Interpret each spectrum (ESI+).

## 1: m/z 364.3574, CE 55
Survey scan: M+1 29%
95.0860 ... 1000 <C7H11+>
81.0706 ... 904 <C6H9+>
69.0707 ... 845 <C5H9+>
67.0551 ... 658 <C5H7+>
55.0550 ... 613 <C4H7+>
109.1015 ... 473 <C8H13+>
83.0861 ... 414 <C6H11+>
97.1016 ... 305 <C7H13+>
93.0705 ... 302 <C7H9+>
304.8730 ... 266
121.1014 ... 203 <C9H13+>
79.0548 ... 181 <C6H7+>
91.0549 ... 162 <C7H7+>
71.0863 ... 145 <C5H11+>
75.9371 ... 141
332.3194 ... 141
212.8701 ... 135
181.7845 ... 132
Interpretation: Composition C24H46NO+; not identified further. Elutes at 934 s.

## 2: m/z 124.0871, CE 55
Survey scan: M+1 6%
124.0872 ... 1000 <C6H10N3+ (precursor)>
107.0608 ... 134 <C6H7N2+>
83.0610 ... 133 <C4H7N2+>
81.0454 ... 116 <C4H5N2+>
97.0767 ... 82 <C5H9N2+>
80.0502 ... 59 <C5H6N+>
56.0503 ... 56 <C3H6N+>
54.0347 ... 55 <C3H4N+>
82.0532 ... 41
82.0659 ... 34 <C5H8N+>
70.0658 ... 22 <C4H8N+>
67.0297 ... 21 <C3H3N2+>
81.0707 ... 17
116.9721 ... 17
68.0503 ... 17 <C4H6N+>
106.0532 ... 17 <C6H6N2+•>
55.0551 ... 16 <C4H7+>
66.0346 ... 15 <C4H4N+>
Interpretation: Composition C6H10N3+; not identified further. Elutes at 935 s.

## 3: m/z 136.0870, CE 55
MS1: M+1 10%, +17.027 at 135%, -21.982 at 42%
136.0871 ... 1000 <C7H10N3+ (precursor)>
109.0765 ... 577 <C6H9N2+>
95.0609 ... 574 <C5H7N2+>
96.0687 ... 361
68.0502 ... 275 <C4H6N+>
109.0110 ... 219
110.0716 ... 175 <C5H8N3+>
119.0607 ... 137 <C7H7N2+>
97.0640 ... 102
82.0658 ... 87 <C5H8N+>
121.0890 ... 83
91.0549 ... 76
108.0564 ... 70 <C5H6N3+>
94.0658 ... 66 <C6H8N+>
120.0561 ... 60 <C6H6N3+>
93.0450 ... 59 <C5H5N2+>
56.0502 ... 58 <C3H6N+>
54.0347 ... 58 <C3H4N+>
Interpretation: Composition C7H10N3+; not identified further. Elutes at 935 s.

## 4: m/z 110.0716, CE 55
110.0717 ... 1000 <C5H8N3+ (precursor)>
68.0502 ... 137 <C4H6N+>
69.0455 ... 133 <C3H5N2+>
70.0659 ... 118 <C4H8N+>
83.0611 ... 63 <C4H7N2+>
93.0452 ... 45 <C5H5N2+>
97.0101 ... 41
88.0050 ... 34
76.9038 ... 23
89.0085 ... 17
66.0346 ... 17 <C4H4N+>
Interpretation: Composition C5H8N3+; not identified further. Elutes at 936 s.

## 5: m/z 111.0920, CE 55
111.0921 ... 1000 <C6H11N2+ (precursor)>
70.0659 ... 482 <C4H8N+>
68.0502 ... 124 <C4H6N+>
88.0049 ... 104
83.0611 ... 61 <C4H7N2+>
69.0455 ... 58 <C3H5N2+>
94.0657 ... 57 <C6H8N+>
97.0101 ... 55
95.0608 ... 53 <C5H7N2+>
56.0503 ... 38 <C3H6N+>
98.0077 ... 28
85.0767 ... 27 <C4H9N2+>
71.0611 ... 27 <C3H7N2+>
67.0300 ... 27 <C3H3N2+>
65.9176 ... 21
96.8991 ... 21
51.9804 ... 20
50.9195 ... 18
Interpretation: Composition C6H11N2+; not identified further. Elutes at 938 s.

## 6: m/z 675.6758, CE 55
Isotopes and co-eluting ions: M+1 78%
69.0706 ... 1000 <C5H9+>
83.0861 ... 658 <C6H11+>
55.0551 ... 599 <C4H7+>
95.0861 ... 497 <C7H11+>
97.1017 ... 474 <C7H13+>
57.0707 ... 449 <C4H9+>
71.0863 ... 374 <C5H11+>
67.0550 ... 368 <C5H7+>
81.0705 ... 354 <C6H9+>
79.0549 ... 252 <C6H7+>
121.1012 ... 245 <C9H13+>
100.0761 ... 233 <C5H10NO+>
93.0704 ... 230 <C7H9+>
97.0652 ... 204 <C6H9O+>
109.1017 ... 182 <C8H13+>
149.1327 ... 178 <C11H17+>
107.0859 ... 170 <C8H11+>
536.2795 ... 161
Interpretation: Composition C44H87N2O2+; not identified further. Elutes at 939 s.

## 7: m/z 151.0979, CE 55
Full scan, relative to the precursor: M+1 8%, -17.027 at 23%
111.0795 ... 1000
110.0717 ... 460 <C5H8N3+>
151.0980 ... 399 <C7H11N4+ (precursor)>
109.0765 ... 249 <C6H9N2+>
68.0503 ... 174 <C4H6N+>
124.0872 ... 163 <C6H10N3+>
110.0841 ... 131
134.0715 ... 118 <C7H8N3+>
82.0658 ... 89 <C5H8N+>
83.0610 ... 89 <C4H7N2+>
69.0455 ... 75 <C3H5N2+>
93.0452 ... 58 <C5H5N2+>
96.0560 ... 54 <C4H6N3+>
67.0298 ... 54 <C3H3N2+>
123.0918 ... 53
56.0503 ... 52 <C3H6N+>
107.0608 ... 51 <C6H7N2+>
84.0562 ... 47 <C3H6N3+>
Interpretation: Composition C7H11N4+; not identified further. Elutes at 939 s.

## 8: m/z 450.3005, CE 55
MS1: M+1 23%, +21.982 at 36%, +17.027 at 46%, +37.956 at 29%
179.0859 ... 1000 <C14H11+>
178.0780 ... 557 <C14H10+•>
187.0752 ... 236
57.0708 ... 143 <C4H9+>
69.0707 ... 115 <C5H9+>
225.0915 ... 115 <C15H13O2+>
105.0340 ... 96 <C7H5O+>
95.0860 ... 94 <C7H11+>
55.0551 ... 90 <C4H7+>
228.2322 ... 77
181.0644 ... 74
171.0803 ... 64
157.0652 ... 60 <C11H9O+>
133.0283 ... 60 <C8H5O2+>
180.0890 ... 59
223.0997 ... 59
81.0705 ... 55 <C6H9+>
159.0811 ... 52 <C11H11O+>
Interpretation: Composition C29H40NO3+; not identified further. Elutes at 942 s.

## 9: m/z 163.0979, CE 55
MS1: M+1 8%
54.0347 ... 1000 <C3H4N+>
163.0980 ... 692 <C8H11N4+ (precursor)>
122.0717 ... 532 <C6H8N3+>
81.0454 ... 457 <C4H5N2+>
72.9379 ... 377
113.9642 ... 353
133.0287 ... 271
136.0872 ... 262 <C7H10N3+>
95.0610 ... 259 <C5H7N2+>
135.0442 ... 238
123.0796 ... 235 <C6H9N3+•>
95.0498 ... 197
90.9484 ... 185
105.0340 ... 169
121.0762 ... 151 <C7H9N2+>
110.0718 ... 141 <C5H8N3+>
146.0716 ... 134 <C8H8N3+>
108.0561 ... 131 <C5H6N3+>
Interpretation: Composition C8H11N4+; not identified further. Elutes at 942 s.

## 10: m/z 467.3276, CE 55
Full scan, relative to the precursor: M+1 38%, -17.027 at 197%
179.0856 ... 1000 <C14H11+>
178.0780 ... 418 <C14H10+•>
390.1432 ... 153
213.7720 ... 141
437.3444 ... 139
203.0822 ... 135 <C11H11N2O2+>
Interpretation: Composition C29H43N2O3+; not identified further. Another ion of the same compound would help confirm this. Elutes at 943 s.

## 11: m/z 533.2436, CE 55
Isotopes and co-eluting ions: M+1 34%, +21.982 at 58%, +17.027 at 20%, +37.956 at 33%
179.0857 ... 1000 <C14H11+>
178.0779 ... 437 <C14H10+•>
72.0815 ... 99 <C4H10N+>
180.0890 ... 85
98.0607 ... 31
Interpretation: Likely formula C34H32N2O4 ([M+H]+, ion C34H33N2O4+). Elutes at 944 s.
Candidates for C34H32N2O4 [M+H]+, with the chance of each: O=C(NCCCCNC(=O)OCC1c2ccccc2-c2ccccc21)OCC1c2ccccc2-c2ccccc21 (in silico) (0.23); other (0.77)

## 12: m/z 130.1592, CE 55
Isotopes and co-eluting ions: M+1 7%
88.1127 ... 1000 <C5H14N+>
130.1593 ... 764 <C8H20N+ (precursor)>
98.0720 ... 64
86.0971 ... 62 <C5H12N+>
72.0816 ... 58 <C4H10N+>
103.0547 ... 55
57.0707 ... 45 <C4H9+>
89.1160 ... 36
Interpretation: Composition C8H20N+; not identified further. Likely class: Organonitrogen compounds. Elutes at 944 s.

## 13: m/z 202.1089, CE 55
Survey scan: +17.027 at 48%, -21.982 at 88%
161.0825 ... 1000 <C8H9N4+>
134.0716 ... 574 <C7H8N3+>
162.0903 ... 495 <C8H10N4+•>
120.0561 ... 403 <C6H6N3+>
202.1092 ... 363 <C10H12N5+ (precursor)>
175.0983 ... 340 <C9H11N4+>
107.0609 ... 340 <C6H7N2+>
79.0297 ... 297 <C4H3N2+>
110.0719 ... 290 <C5H8N3+>
146.0718 ... 286 <C8H8N3+>
95.0609 ... 264 <C5H7N2+>
93.0456 ... 251 <C5H5N2+>
92.0500 ... 210 <C6H6N+>
105.0455 ... 208 <C6H5N2+>
120.0686 ... 208 <C7H8N2+•>
108.0561 ... 193 <C5H6N3+>
189.7930 ... 193
69.9901 ... 186
Interpretation: Composition C10H12N5+; not identified further. Elutes at 944 s.

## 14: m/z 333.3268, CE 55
123.0920 ... 1000 <C7H11N2+>
333.3269 ... 908 <C22H41N2+ (precursor)>
122.0842 ... 290 <C7H10N2+•>
135.0920 ... 164 <C8H11N2+>
81.0706 ... 127 <C6H9+>
149.1077 ... 118 <C9H13N2+>
318.3031 ... 89
95.0860 ... 70 <C7H11+>
136.0995 ... 66
179.0858 ... 60
91.0549 ... 57 <C7H7+>
54.0700 ... 53
53.0428 ... 51
74.0903 ... 49
Interpretation: Composition C22H41N2+; not identified further. Elutes at 944 s.

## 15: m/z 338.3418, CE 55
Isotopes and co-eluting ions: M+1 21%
69.0706 ... 1000 <C5H9+>
83.0862 ... 706 <C6H11+>
55.0551 ... 593 <C4H7+>
57.0708 ... 562 <C4H9+>
97.1017 ... 408 <C7H13+>
81.0706 ... 384 <C6H9+>
95.0861 ... 351 <C7H11+>
71.0863 ... 303 <C5H11+>
67.0551 ... 288 <C5H7+>
93.0705 ... 237 <C7H9+>
100.0763 ... 226 <C5H10NO+>
97.0654 ... 207 <C6H9O+>
121.1015 ... 188 <C9H13+>
109.1018 ... 182 <C8H13+>
135.1170 ... 174 <C10H15+>
107.0859 ... 147 <C8H11+>
79.0549 ... 145
114.0918 ... 111 <C6H12NO+>
Interpretation: Lipid FA 22:1 amide (C22H43NO, [M+H]+), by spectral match. Elutes at 945 s.

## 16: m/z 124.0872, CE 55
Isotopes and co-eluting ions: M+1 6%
124.0873 ... 1000 <C6H10N3+ (precursor)>
81.0454 ... 128 <C4H5N2+>
83.0611 ... 97 <C4H7N2+>
107.0609 ... 80 <C6H7N2+>
56.0503 ... 64 <C3H6N+>
97.0766 ... 49 <C5H9N2+>
54.0347 ... 46 <C3H4N+>
80.0504 ... 40 <C5H6N+>
88.0818 ... 28
55.0195 ... 25
Interpretation: Composition C6H10N3+; not identified further. Elutes at 945 s.

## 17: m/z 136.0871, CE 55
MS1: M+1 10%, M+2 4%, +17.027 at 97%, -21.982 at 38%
136.0871 ... 1000 <C7H10N3+ (precursor)>
109.0765 ... 607 <C6H9N2+>
95.0610 ... 426 <C5H7N2+>
96.0688 ... 378
109.0111 ... 215
68.0502 ... 200 <C4H6N+>
108.0560 ... 124 <C5H6N3+>
119.0607 ... 123 <C7H7N2+>
94.0657 ... 110 <C6H8N+>
97.0639 ... 89
110.0718 ... 87 <C5H8N3+>
67.0299 ... 77 <C3H3N2+>
69.0455 ... 71 <C3H5N2+>
91.0549 ... 66
96.0561 ... 65 <C4H6N3+>
54.0347 ... 57 <C3H4N+>
93.0578 ... 56
121.0639 ... 54
Interpretation: Composition C7H10N3+; not identified further. Elutes at 946 s.

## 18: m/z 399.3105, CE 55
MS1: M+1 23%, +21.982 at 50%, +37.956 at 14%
111.0445 ... 1000 <C6H7O2+>
205.0139 ... 223
304.8703 ... 151
57.0707 ... 131 <C4H9+>
305.0835 ... 84
203.1520 ... 64
93.0704 ... 58 <C7H9+>
74.0625 ... 54
342.0108 ... 52
366.9421 ... 52
Interpretation: Likely formula C23H42O5 ([M+H]+, ion C23H43O5+). Elutes at 947 s.

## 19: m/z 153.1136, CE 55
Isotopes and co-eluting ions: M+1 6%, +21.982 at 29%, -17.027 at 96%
153.1137 ... 1000 <C7H13N4+ (precursor)>
112.0873 ... 463 <C5H10N3+>
70.0659 ... 231 <C4H8N+>
110.0718 ... 224 <C5H8N3+>
126.1028 ... 218 <C6H12N3+>
95.0610 ... 208 <C5H7N2+>
72.0815 ... 195 <C4H10N+>
111.0921 ... 183 <C6H11N2+>
136.0873 ... 177 <C7H10N3+>
111.0795 ... 163
68.0502 ... 107 <C4H6N+>
109.0765 ... 104 <C6H9N2+>
83.0612 ... 79 <C4H7N2+>
69.0455 ... 75 <C3H5N2+>
84.0814 ... 74 <C5H10N+>
85.0766 ... 67 <C4H9N2+>
97.0765 ... 65 <C5H9N2+>
55.0551 ... 65 <C4H7+>
Interpretation: Composition C7H13N4+; not identified further. Elutes at 950 s.

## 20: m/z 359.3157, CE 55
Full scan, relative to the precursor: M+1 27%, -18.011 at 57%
57.0707 ... 1000 <C4H9+>
71.0863 ... 845 <C5H11+>
95.0860 ... 589 <C7H11+>
67.0550 ... 418 <C5H7+>
211.9652 ... 319
304.8840 ... 267
69.0707 ... 264 <C5H9+>
98.0030 ... 262
238.7779 ... 244
69.0821 ... 244
Interpretation: Composition C21H43O4+; not identified further. Elutes at 950 s.

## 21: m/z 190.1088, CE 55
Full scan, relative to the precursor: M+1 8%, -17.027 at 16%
110.0716 ... 1000 <C5H8N3+>
149.0822 ... 761 <C7H9N4+>
150.0900 ... 667 <C7H10N4+•>
116.9722 ... 600
122.0716 ... 578 <C6H8N3+>
149.9459 ... 504
148.0870 ... 478 <C8H10N3+>
120.0559 ... 393 <C6H6N3+>
190.1083 ... 393 <C9H12N5+ (precursor)>
107.0609 ... 360 <C6H7N2+>
80.0501 ... 342 <C5H6N+>
111.0797 ... 332
81.0453 ... 328 <C4H5N2+>
108.0559 ... 293 <C5H6N3+>
173.0823 ... 253 <C9H9N4+>
163.0980 ... 236 <C8H11N4+>
134.0716 ... 232 <C7H8N3+>
147.0665 ... 229 <C7H7N4+>
Interpretation: Composition C9H12N5+; not identified further. Elutes at 952 s.

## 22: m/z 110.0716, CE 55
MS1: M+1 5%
110.0717 ... 1000 <C5H8N3+ (precursor)>
68.0502 ... 127 <C4H6N+>
69.0456 ... 115 <C3H5N2+>
70.0658 ... 98 <C4H8N+>
83.0610 ... 52 <C4H7N2+>
93.0454 ... 42 <C5H5N2+>
88.0051 ... 39
61.0729 ... 31
61.0391 ... 30
65.9582 ... 29
66.0075 ... 27
61.0909 ... 26
81.0739 ... 23
Interpretation: Composition C5H8N3+; not identified further. Elutes at 952 s.

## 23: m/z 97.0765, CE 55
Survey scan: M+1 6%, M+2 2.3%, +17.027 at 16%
97.0766 ... 1000 <C5H9N2+ (precursor)>
56.0503 ... 204 <C3H6N+>
70.0659 ... 159 <C4H8N+>
80.0501 ... 57 <C5H6N+>
81.0454 ... 34 <C4H5N2+>
57.0456 ... 30 <C2H5N2+>
82.0532 ... 27
68.0502 ... 25 <C4H6N+>
54.0347 ... 22 <C3H4N+>
57.0582 ... 18
71.0611 ... 16 <C3H7N2+>
69.0455 ... 15 <C3H5N2+>
72.9379 ... 13
95.0611 ... 11
55.0550 ... 7
Interpretation: Composition C5H9N2+; not identified further. Elutes at 952 s.

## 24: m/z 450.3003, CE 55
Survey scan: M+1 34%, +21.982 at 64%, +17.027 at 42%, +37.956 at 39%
179.0858 ... 1000 <C14H11+>
178.0779 ... 594 <C14H10+•>
180.0890 ... 89
228.2322 ... 44
69.0706 ... 36
81.0706 ... 34
55.0551 ... 34
95.0860 ... 33
Interpretation: Composition C29H40NO3+; not identified further. Likely class: Fluorenes. Elutes at 953 s.

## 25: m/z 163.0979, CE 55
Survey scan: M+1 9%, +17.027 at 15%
54.0347 ... 1000 <C3H4N+>
163.0980 ... 651 <C8H11N4+ (precursor)>
72.9379 ... 593
122.0715 ... 530 <C6H8N3+>
81.0454 ... 459 <C4H5N2+>
113.9640 ... 402
90.9483 ... 330
135.0443 ... 325
95.0497 ... 301
133.0286 ... 299
95.0609 ... 278 <C5H7N2+>
136.0871 ... 278 <C7H10N3+>
123.0793 ... 173 <C6H9N3+•>
131.9745 ... 168
121.0763 ... 154 <C7H9N2+>
108.0561 ... 148 <C5H6N3+>
105.0338 ... 147
146.0710 ... 139 <C8H8N3+>
Interpretation: Composition C8H11N4+; not identified further. Elutes at 953 s.

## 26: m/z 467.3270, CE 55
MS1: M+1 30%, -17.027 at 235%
179.0858 ... 1000 <C14H11+>
178.0780 ... 374 <C14H10+•>
228.2328 ... 78 <C14H30NO+>
304.8796 ... 73
180.0894 ... 68
95.0862 ... 41 <C7H11+>
81.0707 ... 40
Interpretation: Likely formula C29H39NO3 ([M+NH4]+, ion C29H43N2O3+). Another ion of the same compound would help confirm this. Elutes at 953 s.

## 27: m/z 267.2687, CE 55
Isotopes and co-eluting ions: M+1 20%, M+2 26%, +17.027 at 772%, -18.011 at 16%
57.0707 ... 1000 <C4H9+>
95.0861 ... 622 <C7H11+>
67.0551 ... 522 <C5H7+>
81.0706 ... 431 <C6H9+>
55.0551 ... 251 <C4H7+>
69.0707 ... 244 <C5H9+>
71.0864 ... 177 <C5H11+>
60.9076 ... 153
109.1017 ... 149 <C8H13+>
83.0862 ... 113 <C6H11+>
211.9718 ... 97
93.0704 ... 96 <C7H9+>
111.0446 ... 88
200.1954 ... 85
79.0551 ... 84 <C6H7+>
60.9378 ... 83
135.1496 ... 81
60.9058 ... 78
Interpretation: Composition C18H35O+; not identified further. Likely class: Fatty Acyls. Elutes at 954 s.

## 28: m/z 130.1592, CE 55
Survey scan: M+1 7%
88.1128 ... 1000 <C5H14N+>
130.1593 ... 667 <C8H20N+ (precursor)>
72.0815 ... 76 <C4H10N+>
86.0972 ... 57 <C5H12N+>
98.0717 ... 51
70.0660 ... 42
53.0030 ... 42
91.0549 ... 32
Interpretation: Composition C8H20N+; not identified further. Elutes at 955 s.

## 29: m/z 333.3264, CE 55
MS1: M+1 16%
123.0921 ... 1000 <C7H11N2+>
333.3268 ... 931 <C22H41N2+ (precursor)>
122.0841 ... 225 <C7H10N2+•>
149.1076 ... 121 <C9H13N2+>
135.0919 ... 113 <C8H11N2+>
304.8743 ... 69
318.3035 ... 68
136.0998 ... 66
206.8458 ... 64
81.0706 ... 59 <C6H9+>
95.0861 ... 45 <C7H11+>
109.0763 ... 35
67.0551 ... 34
112.0871 ... 34
82.0660 ... 33
206.8556 ... 32
77.0832 ... 32
68.0906 ... 31
Interpretation: Composition C22H41N2+; not identified further. Elutes at 955 s.
Candidates for C22H41N2 [M]+, with the chance of each: N,N-dimethyl-1-pentadecylpyridin-1-ium-4-amine, CCCCCCCCCCCCCCC[n+]1ccc(N(C)C)cc1 (0.30); other (0.70)

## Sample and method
Species: Bacteroides fragilis
Acquired on: Thermo Q-Exactive HF
Method: Fmoc-derivatization-LC-HRMS
Strain: ATCC 25285
Time: 24 h
Material: microbial cells
Treatment: 13C-labelled inulin tracer
Sample: sample source: Bacteroides fragilis cells
Data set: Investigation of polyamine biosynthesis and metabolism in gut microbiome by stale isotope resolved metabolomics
